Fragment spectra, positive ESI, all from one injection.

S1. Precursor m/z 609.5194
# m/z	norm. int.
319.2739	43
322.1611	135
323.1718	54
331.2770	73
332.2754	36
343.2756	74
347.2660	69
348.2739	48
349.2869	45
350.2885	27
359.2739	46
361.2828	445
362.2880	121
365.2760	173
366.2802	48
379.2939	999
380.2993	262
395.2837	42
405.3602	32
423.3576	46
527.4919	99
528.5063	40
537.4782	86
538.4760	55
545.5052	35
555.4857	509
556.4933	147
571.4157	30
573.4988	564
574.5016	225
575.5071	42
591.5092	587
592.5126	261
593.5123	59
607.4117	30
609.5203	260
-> Formula C36H68N2O5 ([M+H]+), rings plus double bonds: 4. No structure assigned. RT 9.6 min.
Peak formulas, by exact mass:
- m/z 319.2739 C20H35N2O+
- m/z 348.2739 C18H38NO5+
- m/z 379.2939 C22H39N2O3+
- m/z 423.3576 C25H47N2O3+
- m/z 527.4919 C35H63N2O+ (CH6O4 lost)
- m/z 537.4782 C36H61N2O+ (H8O4 lost)
- m/z 556.4933 C33H66NO5+ (C3H3N lost)
- m/z 573.4988 C36H65N2O3+ (2 H2O lost)
- m/z 591.5092 C36H67N2O4+ (H2O lost)
- m/z 609.5203 C36H69N2O5+ (precursor)

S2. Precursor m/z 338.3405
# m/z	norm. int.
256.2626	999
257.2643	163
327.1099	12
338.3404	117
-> Composition C22H44NO+; not identified further. RT 9.1 min.
Peak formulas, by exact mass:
- m/z 256.2626 C16H34NO+ (C6H10 lost)
- m/z 338.3404 C22H44NO+ (precursor)
Possible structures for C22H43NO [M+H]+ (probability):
- N-cyclohexylhexadecanamide, CCCCCCCCCCCCCCCC(=O)NC1CCCCC1: 0.18
- other: 0.82

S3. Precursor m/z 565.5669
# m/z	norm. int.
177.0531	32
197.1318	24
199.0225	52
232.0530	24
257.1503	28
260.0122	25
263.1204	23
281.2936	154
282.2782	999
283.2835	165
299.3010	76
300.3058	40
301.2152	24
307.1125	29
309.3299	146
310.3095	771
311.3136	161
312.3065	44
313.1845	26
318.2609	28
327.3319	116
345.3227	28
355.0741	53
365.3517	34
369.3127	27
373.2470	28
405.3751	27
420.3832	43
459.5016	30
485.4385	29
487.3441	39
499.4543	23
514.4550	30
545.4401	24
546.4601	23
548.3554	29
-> C36H73N2O2+; most likely C36H72N2O2 as [M+H]+. No structure assigned. RT 9.5 min.
Peak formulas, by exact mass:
- m/z 281.2936 C18H37N2+
- m/z 282.2782 C18H36NO+
- m/z 310.3095 C20H40NO+
Possible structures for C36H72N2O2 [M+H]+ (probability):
- N-[2-(hexadecanoylamino)ethyl]octadecanamide, CCCCCCCCCCCCCCCCCC(=O)NCCNC(=O)CCCCCCCCCCCCCCC: 0.60
- other: 0.40

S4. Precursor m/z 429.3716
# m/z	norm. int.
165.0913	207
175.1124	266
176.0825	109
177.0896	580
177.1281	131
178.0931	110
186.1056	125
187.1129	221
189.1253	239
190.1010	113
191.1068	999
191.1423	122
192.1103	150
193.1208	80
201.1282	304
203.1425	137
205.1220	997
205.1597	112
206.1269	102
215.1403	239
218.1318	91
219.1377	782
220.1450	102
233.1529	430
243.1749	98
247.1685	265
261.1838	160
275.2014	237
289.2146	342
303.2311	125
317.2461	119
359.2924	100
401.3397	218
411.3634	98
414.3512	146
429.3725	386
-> Composition C29H49O2+; not identified further. RT 10.1 min.
Peak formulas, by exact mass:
- m/z 165.0913 C10H13O2+
- m/z 175.1124 C12H15O+
- m/z 176.0825 C11H12O2+•
- m/z 177.1281 C12H17O+
- m/z 191.1068 C12H15O2+
- m/z 191.1423 C13H19O+
- m/z 203.1425 C14H19O+
- m/z 205.1220 C13H17O2+
- m/z 219.1377 C14H19O2+
- m/z 220.1450 C14H20O2+•
- m/z 233.1529 C15H21O2+
- m/z 243.1749 C17H23O+
- m/z 247.1685 C16H23O2+
- m/z 261.1838 C17H25O2+
- m/z 275.2014 C18H27O2+
- m/z 289.2146 C19H29O2+
- m/z 303.2311 C20H31O2+
- m/z 317.2461 C21H33O2+
- m/z 359.2924 C24H39O2+ (C5H10 lost)
- m/z 401.3397 C27H45O2+ (C2H4 lost)
- m/z 411.3634 C29H47O+ (H2O lost)
- m/z 429.3725 C29H49O2+ (precursor)

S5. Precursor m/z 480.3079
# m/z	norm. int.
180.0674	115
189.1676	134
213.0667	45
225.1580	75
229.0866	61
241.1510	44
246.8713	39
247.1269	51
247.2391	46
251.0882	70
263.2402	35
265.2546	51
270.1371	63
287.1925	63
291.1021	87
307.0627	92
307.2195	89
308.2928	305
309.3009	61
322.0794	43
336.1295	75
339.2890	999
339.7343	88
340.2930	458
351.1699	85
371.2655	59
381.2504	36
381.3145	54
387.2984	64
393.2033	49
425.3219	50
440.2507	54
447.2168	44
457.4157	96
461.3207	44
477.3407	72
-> Level 3: LPE 18:1 | C23H46NO7P | [M+H]+. RT 6.7 min.
Peak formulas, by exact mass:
- m/z 213.0667 C10H14O3P+
- m/z 229.0866 C14H13O3+
- m/z 339.2890 C21H39O3+
- m/z 393.2033 C18H34O7P+ (C5H13N lost)

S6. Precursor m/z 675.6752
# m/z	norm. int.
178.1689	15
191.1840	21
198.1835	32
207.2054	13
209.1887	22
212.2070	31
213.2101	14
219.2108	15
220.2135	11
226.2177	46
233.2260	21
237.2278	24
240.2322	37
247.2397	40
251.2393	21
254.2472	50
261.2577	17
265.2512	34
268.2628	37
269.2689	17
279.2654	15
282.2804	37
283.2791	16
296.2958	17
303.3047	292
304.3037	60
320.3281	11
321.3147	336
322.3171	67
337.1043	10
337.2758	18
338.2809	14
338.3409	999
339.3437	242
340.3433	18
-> Composition C44H87N2O2+; not identified further. Likely class: Fatty Acyls. RT 9.2 min.
Peak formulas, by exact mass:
- m/z 254.2472 C16H32NO+
- m/z 303.3047 C22H39+
- m/z 321.3147 C22H41O+
- m/z 338.3409 C22H44NO+

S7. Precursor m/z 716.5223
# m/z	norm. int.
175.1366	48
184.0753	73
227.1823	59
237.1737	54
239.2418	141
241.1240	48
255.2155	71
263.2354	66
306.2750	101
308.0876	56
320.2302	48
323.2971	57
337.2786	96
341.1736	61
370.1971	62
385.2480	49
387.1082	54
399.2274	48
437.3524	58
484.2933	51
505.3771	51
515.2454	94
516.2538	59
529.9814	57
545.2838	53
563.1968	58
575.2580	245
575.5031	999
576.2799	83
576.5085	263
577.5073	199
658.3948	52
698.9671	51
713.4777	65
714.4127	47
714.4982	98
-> Composition C39H75NO8P+; not identified further. Likely class: Glycerophospholipids. RT 8.8 min.
Peak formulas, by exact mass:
- m/z 184.0753 C12H10NO+
- m/z 308.0876 C11H19NO7P+
- m/z 370.1971 C15H33NO7P+
- m/z 385.2480 C21H38O4P+
- m/z 399.2274 C21H36O5P+
- m/z 575.5031 C37H67O4+

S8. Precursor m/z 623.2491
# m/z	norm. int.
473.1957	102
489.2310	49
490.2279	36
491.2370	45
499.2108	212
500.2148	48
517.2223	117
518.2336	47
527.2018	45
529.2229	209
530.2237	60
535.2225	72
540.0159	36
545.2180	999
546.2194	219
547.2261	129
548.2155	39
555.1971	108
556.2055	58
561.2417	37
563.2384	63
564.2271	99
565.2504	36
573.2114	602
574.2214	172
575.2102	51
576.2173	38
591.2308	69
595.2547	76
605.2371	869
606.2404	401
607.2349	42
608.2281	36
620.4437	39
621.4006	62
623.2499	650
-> C35H35N4O7+; most likely C35H34N4O7 as [M+H]+. No structure assigned. Likely class: Tetrapyrroles and derivatives. RT 7.5 min.
Peak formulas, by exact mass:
- m/z 518.2336 C34H32NO4+
- m/z 535.2225 C33H31N2O5+ (C2H4N2O2 lost)
- m/z 545.2180 C33H29N4O4+ (C2H6O3 lost)
- m/z 555.1971 C31H29N3O7+•
- m/z 556.2055 C31H30N3O7+ (C4H5N lost)
- m/z 573.2114 C34H29N4O5+ (CH6O2 lost)
- m/z 574.2214 C34H30N4O5+•
- m/z 595.2547 C34H35N4O6+ (CO lost)
- m/z 605.2371 C35H33N4O6+ (H2O lost)
- m/z 623.2499 C35H35N4O7+ (precursor)

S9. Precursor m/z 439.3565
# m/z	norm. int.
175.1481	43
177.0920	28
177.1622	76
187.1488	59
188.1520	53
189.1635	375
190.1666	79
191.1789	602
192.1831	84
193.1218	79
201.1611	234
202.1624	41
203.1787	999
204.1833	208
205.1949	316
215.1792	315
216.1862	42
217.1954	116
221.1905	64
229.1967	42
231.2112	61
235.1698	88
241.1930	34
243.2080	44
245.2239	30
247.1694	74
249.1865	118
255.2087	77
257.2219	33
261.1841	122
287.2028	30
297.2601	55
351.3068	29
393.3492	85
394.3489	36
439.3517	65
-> Composition C30H47O2+; not identified further. Likely class: Prenol lipids. RT 7.9 min.
Peak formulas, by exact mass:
- m/z 175.1481 C13H19+
- m/z 187.1488 C14H19+
- m/z 189.1635 C14H21+
- m/z 191.1789 C14H23+
- m/z 193.1218 C12H17O2+
- m/z 203.1787 C15H23+
- m/z 205.1949 C15H25+
- m/z 215.1792 C16H23+
- m/z 217.1954 C16H25+
- m/z 221.1905 C15H25O+
- m/z 231.2112 C17H27+
- m/z 235.1698 C15H23O2+
- m/z 247.1694 C16H23O2+
- m/z 261.1841 C17H25O2+
- m/z 439.3517 C30H47O2+ (precursor)

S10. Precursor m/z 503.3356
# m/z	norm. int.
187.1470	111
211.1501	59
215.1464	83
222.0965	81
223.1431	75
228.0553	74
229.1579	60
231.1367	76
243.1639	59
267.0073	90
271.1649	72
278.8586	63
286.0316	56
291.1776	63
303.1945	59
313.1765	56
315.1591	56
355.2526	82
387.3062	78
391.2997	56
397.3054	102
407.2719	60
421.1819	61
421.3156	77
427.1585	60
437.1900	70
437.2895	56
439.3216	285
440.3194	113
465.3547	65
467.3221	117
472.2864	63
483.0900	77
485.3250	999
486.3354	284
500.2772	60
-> Composition C30H47O6+; not identified further. RT 6.5 min.
Peak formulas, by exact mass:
- m/z 187.1470 C14H19+
- m/z 229.1579 C16H21O+
- m/z 231.1367 C15H19O2+
- m/z 303.1945 C19H27O3+
- m/z 315.1591 C19H23O4+
- m/z 391.2997 C28H39O+
- m/z 437.2895 C25H41O6+ (C5H6 lost)
- m/z 439.3216 C29H43O3+ (CH2O2 + H2O lost)
- m/z 485.3250 C30H45O5+ (H2O lost)
- m/z 486.3354 C30H46O5+•
Possible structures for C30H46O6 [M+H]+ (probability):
- Medicagenic acid, CC1(C)CCC2(C(=O)O)CCC3(C)C(=CCC4C5(C)CC(O)C(O)C(C)(C(=O)O)C5CCC43C)C2C1: 0.09
- CC1(C)CCC2(C(=O)O)C(O)CC3(C)C(C(=O)CC4C5(C)CCC(=O)OC(C)(C)C5CCC43C)C2C1: 0.04
- ilexgeninA, CC1CCC2(C(=O)O)CCC3(C)C(=CCC4C5(C)CCC(O)C(C)(C(=O)O)C5CCC43C)C2C1(C)O: 0.03
- other: 0.84

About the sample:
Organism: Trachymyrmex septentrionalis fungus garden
Mass spectrometer: maXis
Extract: dichloromethane/methanol
Method: C18 reversed phase, ESI, maXis Q-TOF
Material: fungus garden
Project: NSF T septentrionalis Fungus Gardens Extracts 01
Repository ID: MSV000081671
